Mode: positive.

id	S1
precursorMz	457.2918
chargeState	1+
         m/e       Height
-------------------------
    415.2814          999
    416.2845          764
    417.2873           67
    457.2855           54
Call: C26H42NaO5+; most likely C26H42O5 as [M+Na]+. No structure assigned. Retention 5.7 min.
Peaks: 415.2814: C24H40NaO4+ (C2H2O lost)

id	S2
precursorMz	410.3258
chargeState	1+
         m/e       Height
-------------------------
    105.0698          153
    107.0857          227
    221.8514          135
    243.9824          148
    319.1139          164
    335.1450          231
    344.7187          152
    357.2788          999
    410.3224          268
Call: Composition C24H44NO4+; not identified further. Retention 5.7 min.
Peaks: 105.0698: C8H9+ | 107.0857: C8H11+ | 357.2788: C24H37O2+ (2 H2O + NH3 lost) | 410.3224: precursor
Chance of each structure for C24H40O4 [M+NH4]+: Hyodeoxycholic acid, CC(CCC(=O)O)C1CCC2C3CC(O)C4CC(O)CCC4(C)C3CCC12C (0.30) | CC(CC(=O)O)C1CCC2C3CC(O)CC4CC(O)CCC4(C)C3CCC12C (0.05) | Isodeoxycholic acid, CC(CCC(=O)O)C1CCC2C3C(O)CC4CCCCC4(C)C3CC(O)C12C (0.04) | other (0.61)

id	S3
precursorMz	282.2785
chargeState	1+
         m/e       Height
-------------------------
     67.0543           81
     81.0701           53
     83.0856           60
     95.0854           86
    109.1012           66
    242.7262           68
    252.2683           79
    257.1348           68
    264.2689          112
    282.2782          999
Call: Composition C18H36NO+; not identified further. Retention 6.0 min.
Peaks: 67.0543: C5H7+ | 81.0701: C6H9+ | 83.0856: C6H11+ | 95.0854: C7H11+ | 109.1012: C8H13+ | 252.2683: C17H34N+ (CH2O lost) | 264.2689: C18H34N+ (H2O lost) | 282.2782: precursor

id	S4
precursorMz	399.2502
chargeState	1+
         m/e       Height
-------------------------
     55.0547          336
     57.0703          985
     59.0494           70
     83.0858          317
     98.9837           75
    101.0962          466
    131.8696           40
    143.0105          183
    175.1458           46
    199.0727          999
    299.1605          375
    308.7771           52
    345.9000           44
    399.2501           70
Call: Composition C18H40O7P+; not identified further. Retention 6.5 min.
Peaks: 55.0547: C4H7+ | 57.0703: C4H9+ | 59.0494: C3H7O+ | 83.0858: C6H11+ | 98.9837: H4O4P+ | 101.0962: C6H13O+ | 143.0105: C2H8O5P+ | 199.0727: C6H16O5P+ | 299.1605: C12H28O6P+ | 399.2501: precursor

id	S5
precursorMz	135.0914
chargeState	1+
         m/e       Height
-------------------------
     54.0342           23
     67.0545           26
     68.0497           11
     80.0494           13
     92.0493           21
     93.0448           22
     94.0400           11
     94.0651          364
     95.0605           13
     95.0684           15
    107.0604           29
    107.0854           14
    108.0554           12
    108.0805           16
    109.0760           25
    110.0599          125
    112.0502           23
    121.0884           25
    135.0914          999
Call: Composition C8H11N2+; not identified further. Retention 11.7 min.
Peaks: 54.0342: C3H4N+ (C5H7N lost) | 67.0545: C5H7+ (C3H4N2 lost) | 92.0493: C6H6N+ (C2H5N lost) | 93.0448: C5H5N2+ (C3H6 lost) | 94.0651: C6H8N+ (C2H3N lost) | 107.0604: C6H7N2+ (C2H4 lost) | 108.0805: C7H10N+ (HCN lost) | 109.0760: C6H9N2+ (C2H2 lost) | 135.0914: precursor

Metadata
Organism or sample type: Rattus norvegicus
Instrument: Q Exactive
Study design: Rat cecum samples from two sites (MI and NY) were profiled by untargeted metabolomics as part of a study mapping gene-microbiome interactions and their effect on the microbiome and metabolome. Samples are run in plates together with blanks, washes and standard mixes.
Sample metadata: material: cecum; method: C18 reverse phase, positive mode, Q Exactive; setting: site MI; extract: 50% MeOH
Dataset: CMI - SEED - Cecum Metabolomics
